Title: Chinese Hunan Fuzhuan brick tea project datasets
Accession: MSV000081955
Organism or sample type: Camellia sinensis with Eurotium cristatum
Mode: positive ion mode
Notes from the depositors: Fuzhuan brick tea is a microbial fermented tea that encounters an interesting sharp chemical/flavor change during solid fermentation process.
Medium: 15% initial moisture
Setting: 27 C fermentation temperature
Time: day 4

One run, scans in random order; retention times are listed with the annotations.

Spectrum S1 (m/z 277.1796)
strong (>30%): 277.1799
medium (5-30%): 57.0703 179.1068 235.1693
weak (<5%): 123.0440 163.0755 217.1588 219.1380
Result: Composition C17H25O3+; not identified further. (p = 0.99). Retention 1053 s.
Annotated peaks: 57.0703 = C4H9+; 123.0440 = C7H7O2+; 163.0755 = C10H11O2+; 179.1068 = C11H15O2+; 217.1588 = C15H21O+; 219.1380 = C14H19O2+; 235.1693 = C15H23O2+; 277.1799 = C17H25O3+ precursor

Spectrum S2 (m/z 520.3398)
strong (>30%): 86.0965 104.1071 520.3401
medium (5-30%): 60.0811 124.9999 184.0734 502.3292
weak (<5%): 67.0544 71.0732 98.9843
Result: Level 3: LPC 18:2 | C26H50NO7P | [M+H]+. Retention 1112 s.
Annotated peaks: 60.0811 = C3H10N+; 67.0544 = C5H7+; 86.0965 = C5H12N+; 98.9843 = H4O4P+; 104.1071 = C5H14NO+; 124.9999 = C2H6O4P+; 184.0734 = C5H15NO4P+; 502.3292 = C26H49NO6P+; 520.3401 = C26H51NO7P+ precursor

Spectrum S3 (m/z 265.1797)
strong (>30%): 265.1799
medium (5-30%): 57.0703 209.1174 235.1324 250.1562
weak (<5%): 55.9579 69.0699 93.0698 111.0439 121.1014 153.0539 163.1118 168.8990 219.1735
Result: Composition C16H25O3+; not identified further. (p = 0.99). Retention 1062 s.
Annotated peaks: 57.0703 = C4H9+; 69.0699 = C5H9+; 121.1014 = C9H13+; 153.0539 = C8H9O3+; 163.1118 = C11H15O+; 209.1174 = C12H17O3+; 235.1324 = C14H19O3+; 250.1562 = C15H22O3+•; 265.1799 = C16H25O3+ precursor

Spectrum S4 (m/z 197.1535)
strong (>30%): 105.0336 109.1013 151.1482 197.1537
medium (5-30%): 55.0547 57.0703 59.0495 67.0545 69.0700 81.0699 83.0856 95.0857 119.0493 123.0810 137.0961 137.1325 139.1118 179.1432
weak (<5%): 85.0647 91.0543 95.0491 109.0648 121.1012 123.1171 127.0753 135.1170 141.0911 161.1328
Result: Likely formula C12H20O2 ([M+H]+, ion C12H21O2+). (p = 0.80). Retention 1104 s.
Annotated peaks: 55.0547 = C4H7+; 57.0703 = C4H9+; 59.0495 = C3H7O+; 67.0545 = C5H7+; 69.0700 = C5H9+; 81.0699 = C6H9+; 83.0856 = C6H11+; 91.0543 = C7H7+; 95.0491 = C6H7O+; 95.0857 = C7H11+; 109.0648 = C7H9O+; 109.1013 = C8H13+; 121.1012 = C9H13+; 123.0810 = C8H11O+; 123.1171 = C9H15+; 127.0753 = C7H11O2+; 137.0961 = C9H13O+; 137.1325 = C10H17+; 139.1118 = C9H15O+; 151.1482 = C11H19+; 179.1432 = C12H19O+; 197.1537 = C12H21O2+ precursor

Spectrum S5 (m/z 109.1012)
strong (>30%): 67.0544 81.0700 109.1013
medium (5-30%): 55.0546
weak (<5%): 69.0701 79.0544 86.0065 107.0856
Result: Composition C8H13+; not identified further. (p = 1.00). Retention 773 s.
Annotated peaks: 55.0546 = C4H7+; 67.0544 = C5H7+; 79.0544 = C6H7+; 81.0700 = C6H9+; 109.1013 = C8H13+ precursor

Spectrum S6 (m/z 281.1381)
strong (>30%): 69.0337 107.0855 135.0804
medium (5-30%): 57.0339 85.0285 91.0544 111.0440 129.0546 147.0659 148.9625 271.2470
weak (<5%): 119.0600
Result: Composition C15H21O5+; not identified further. (p = 1.00). Retention 1071 s.
Annotated peaks: 57.0339 = C3H5O+; 69.0337 = C4H5O+; 85.0285 = C4H5O2+; 91.0544 = C7H7+; 107.0855 = C8H11+; 111.0440 = C6H7O2+; 129.0546 = C6H9O3+; 135.0804 = C9H11O+; 147.0659 = C6H11O4+
Ranked candidates for C15H22O6 [M+H-H2O]+: 27% Cc1ccc(C2OC(CO)C(O)C(C(O)CO)O2)cc1C; 9% Cc1ccc(C2OCC(O)C(C(O)C(O)CO)O2)cc1C; 7% Cc1ccc(C2OCC(O)C(C(O)C(O)CO)O2)c(C)c1; 57% not listed

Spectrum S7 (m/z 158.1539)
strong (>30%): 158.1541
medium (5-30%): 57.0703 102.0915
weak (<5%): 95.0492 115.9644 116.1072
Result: Likely formula C9H19NO ([M+H]+, ion C9H20NO+). (p = 0.97). Retention 1044 s.
Annotated peaks: 57.0703 = C4H9+; 102.0915 = C5H12NO+; 158.1541 = C9H20NO+ precursor

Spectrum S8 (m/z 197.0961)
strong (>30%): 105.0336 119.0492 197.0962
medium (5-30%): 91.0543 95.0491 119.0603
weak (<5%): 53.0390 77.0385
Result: Likely formula C14H12O ([M+H]+, ion C14H13O+). Class: Benzene and substituted derivatives. (p = 0.96). Retention 1101 s.
Annotated peaks: 91.0543 = C7H7+; 95.0491 = C6H7O+; 105.0336 = C7H5O+; 119.0492 = C8H7O+; 197.0962 = C14H13O+ precursor
Ranked candidates for C14H12O [M+H]+: 49% 4-Methylbenzophenone, Cc1ccc(C(=O)c2ccccc2)cc1; 5% (3-methylphenyl)-phenylmethanone, Cc1cccc(C(=O)c2ccccc2)c1; 3% (6-methylidenecyclohexa-2,4-dien-1-ylidene)-phenylmethanol, C=c1ccccc1=C(O)c1ccccc1; 43% not listed

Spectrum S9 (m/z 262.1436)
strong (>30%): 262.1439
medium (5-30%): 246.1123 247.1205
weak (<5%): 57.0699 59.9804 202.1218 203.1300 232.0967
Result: Likely formula C15H19NO3 ([M+H]+, ion C15H20NO3+). Class: Benzoxazoles. (p = 0.96). Retention 1127 s.
Annotated peaks: 57.0699 = C4H9+; 203.1300 = C13H17NO+•; 232.0967 = C13H14NO3+; 246.1123 = C14H16NO3+; 247.1205 = C14H17NO3+•; 262.1439 = C15H20NO3+ precursor

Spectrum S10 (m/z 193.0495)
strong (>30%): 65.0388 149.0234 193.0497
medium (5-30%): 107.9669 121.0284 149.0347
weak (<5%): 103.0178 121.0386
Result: Composition C10H9O4+; not identified further. Class: Benzene and substituted derivatives. (p = 1.00). Retention 742 s.
Annotated peaks: 65.0388 = C5H5+; 121.0284 = C7H5O2+; 149.0234 = C8H5O3+; 193.0497 = C10H9O4+ precursor
Ranked candidates: 30% 3,6-dioxabicyclo[6.2.2]dodeca-1(10),8,11-triene-2,7-dione, O=C1OCCOC(=O)c2ccc1cc2 as [M+H]+; 30% 4-[(2-hydroxyethoxy)carbonyl]benzoic acid, O=C(O)c1ccc(C(=O)OCCO)cc1 as [M+H-H2O]+; 5% CC1OC(=O)c2cccc(c2)C(=O)O1 as [M+H]+; 4% 3,6-dioxabicyclo[6.3.1]dodeca-1(12),8,10-triene-2,7-dione, O=C1OCCOC(=O)c2cccc1c2 as [M+H]+; 31% not listed

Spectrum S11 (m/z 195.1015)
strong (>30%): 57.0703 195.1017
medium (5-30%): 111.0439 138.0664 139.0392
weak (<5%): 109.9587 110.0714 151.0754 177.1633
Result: Likely formula C11H14O3 ([M+H]+, ion C11H15O3+). (p = 0.97). Retention 1038 s.
Annotated peaks: 57.0703 = C4H9+; 111.0439 = C6H7O2+; 139.0392 = C7H7O3+; 195.1017 = C11H15O3+ precursor

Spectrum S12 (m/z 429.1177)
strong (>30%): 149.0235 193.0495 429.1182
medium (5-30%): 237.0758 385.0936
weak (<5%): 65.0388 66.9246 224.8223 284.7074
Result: Composition C22H21O9+; not identified further. (p = 0.98). Retention 1004 s.
Annotated peaks: 149.0235 = C8H5O3+; 193.0495 = C10H9O4+; 237.0758 = C12H13O5+; 385.0936 = C20H17O8+; 429.1182 = C22H21O9+ precursor

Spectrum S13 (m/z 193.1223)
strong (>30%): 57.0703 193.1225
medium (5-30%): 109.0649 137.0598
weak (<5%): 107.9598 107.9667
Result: Likely formula C12H16O2 ([M+H]+, ion C12H17O2+). Class: Benzene and substituted derivatives. (p = 0.97). Retention 1059 s.
Annotated peaks: 57.0703 = C4H9+; 109.0649 = C7H9O+; 137.0598 = C8H9O2+; 193.1225 = C12H17O2+ precursor
Ranked candidates for C12H16O2 [M+H]+: 10% 3-tert-butyl-4-methoxybenzaldehyde, COc1ccc(C=O)cc1C(C)(C)C; 5% 5-tert-butyl-2-methoxybenzaldehyde, COc1ccc(C(C)(C)C)cc1C=O; 85% not listed

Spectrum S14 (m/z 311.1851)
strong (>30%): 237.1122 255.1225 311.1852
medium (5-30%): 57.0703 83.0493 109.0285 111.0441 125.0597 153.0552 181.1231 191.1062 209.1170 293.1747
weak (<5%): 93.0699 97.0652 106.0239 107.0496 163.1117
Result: Composition C17H27O5+; not identified further. (p = 0.99). Retention 1064 s.
Annotated peaks: 57.0703 = C4H9+; 83.0493 = C5H7O+; 109.0285 = C6H5O2+; 111.0441 = C6H7O2+; 125.0597 = C7H9O2+; 153.0552 = C8H9O3+; 181.1231 = C11H17O2+; 191.1062 = C12H15O2+; 209.1170 = C12H17O3+; 237.1122 = C13H17O4+; 255.1225 = C13H19O5+; 293.1747 = C17H25O4+; 311.1852 = C17H27O5+ precursor

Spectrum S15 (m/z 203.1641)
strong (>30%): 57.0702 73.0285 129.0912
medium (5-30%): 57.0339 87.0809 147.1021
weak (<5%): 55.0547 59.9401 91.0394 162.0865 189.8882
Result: Likely formula C11H22O3 ([M+H]+, ion C11H23O3+). (p = 0.96). Retention 1120 s.
Annotated peaks: 57.0339 = C3H5O+; 57.0702 = C4H9+; 73.0285 = C3H5O2+; 87.0809 = C5H11O+; 129.0912 = C7H13O2+; 147.1021 = C7H15O3+
Ranked candidates for C11H22O3 [M+H]+: 7% butyl 3-butoxypropanoate, CCCCOCCC(=O)OCCCC; 4% 2,3-dibutoxypropanal, CCCCOCC(C=O)OCCCC; 4% 1,1-dibutoxypropan-2-one, CCCCOC(OCCCC)C(C)=O; 4% 1,3-dibutoxypropan-2-one, CCCCOCC(=O)COCCCC (in silico); 81% not listed

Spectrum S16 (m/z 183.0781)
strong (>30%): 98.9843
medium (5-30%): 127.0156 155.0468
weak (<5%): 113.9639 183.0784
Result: Triethyl phosphate, CCOP(=O)(OCC)OCC; C6H15O4P, [M+H]+. No standard was run. Class: Organic phosphoric acids and derivatives. (p = 0.98). Retention 915 s.
Annotated peaks: 98.9843 = H4O4P+; 127.0156 = C2H8O4P+; 155.0468 = C4H12O4P+; 183.0784 = C6H16O4P+ precursor
Ranked candidates for C6H15O4P [M+H]+: 98% Triethyl phosphate, CCOP(=O)(OCC)OCC; 2% not listed

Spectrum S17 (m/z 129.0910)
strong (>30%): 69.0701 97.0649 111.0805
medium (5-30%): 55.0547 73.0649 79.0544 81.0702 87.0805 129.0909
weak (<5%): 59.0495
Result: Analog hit: 4-Methylcatechol | Cc1ccc(O)c(O)c1 | [M+H]+ | delta +4.0313 | +H4. Ion C7H13O2+, neutral C7H12O2. Most simply four more hydrogens, position undetermined. The link is tentative. Retention 1105 s.
Annotated peaks: 55.0547 = C4H7+; 59.0495 = C3H7O+; 69.0701 = C5H9+; 73.0649 = C4H9O+; 79.0544 = C6H7+; 81.0702 = C6H9+; 87.0805 = C5H11O+; 97.0649 = C6H9O+; 111.0805 = C7H11O+; 129.0909 = C7H13O2+ precursor

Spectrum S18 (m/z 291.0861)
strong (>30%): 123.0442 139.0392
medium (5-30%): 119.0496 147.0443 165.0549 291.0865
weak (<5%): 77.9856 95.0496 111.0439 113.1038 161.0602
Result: Neutral formula C15H14O6 ([M+H]+); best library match epicatechin, SMILES Oc1cc(O)c2c(c1)OC(c1ccc(O)c(O)c1)C(O)C2. Belongs to Phenylpropanoids and polyketides / Flavonoids. Retention 471 s.
Annotated peaks: 123.0442 = C7H7O2+; 139.0392 = C7H7O3+; 147.0443 = C9H7O2+; 161.0602 = C10H9O2+; 165.0549 = C9H9O3+; 291.0865 = C15H15O6+ precursor
